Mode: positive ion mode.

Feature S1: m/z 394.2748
[57.0704 0.92] [C4H9+]|[69.0702 1.24] [C5H9+]|[81.0701 1.20] [C6H9+]|[95.0855 1.45] [C7H11+]|[123.1171 0.92] [C9H15+]
[189.1307 1.01]|[217.1625 0.98]|[252.1378 1.05] [C17H18NO+]|[266.1533 2.18] [C18H20NO+]|[280.1685 3.15] [C19H22NO+]
[294.1844 2.81] [C20H24NO+]|[308.2004 3.07] [C21H26NO+ (loss of C5H10O)]|[320.1996 0.85] [C22H26NO+ (loss of C4H10O)]|[322.2169 3.07] [C22H28NO+ (loss of C4H8O)]|[331.1254 1.35]
[336.2319 3.00] [C23H30NO+ (loss of C3H6O)]|[348.2327 0.87] [C24H30NO+ (loss of C2H6O)]|[350.2482 1.49] [C24H32NO+ (loss of C2H4O)]|[362.2503 1.40] [C25H32NO+ (loss of CH4O)]|[363.2553 1.40]
[365.1801 1.82]|[375.2523 1.44]|[376.2131 1.05]|[376.2632 14.39] [C26H34NO+ (loss of H2O)]|[377.2111 1.45]
[377.2659 1.93]|[379.1940 2.10]|[394.2740 100.00] [C26H36NO2+ (precursor)]
Ion formula probably C26H36NO2+. Eluted at 217 s.

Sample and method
Source given for the study: environmental samples
MS platform: Q Exactive
Preparation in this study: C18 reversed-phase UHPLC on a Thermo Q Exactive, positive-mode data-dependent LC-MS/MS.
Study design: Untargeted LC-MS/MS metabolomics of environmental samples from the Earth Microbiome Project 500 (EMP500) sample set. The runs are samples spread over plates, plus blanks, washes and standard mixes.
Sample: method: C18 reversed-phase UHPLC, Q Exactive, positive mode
Data set: EMP 500 Metabolomics
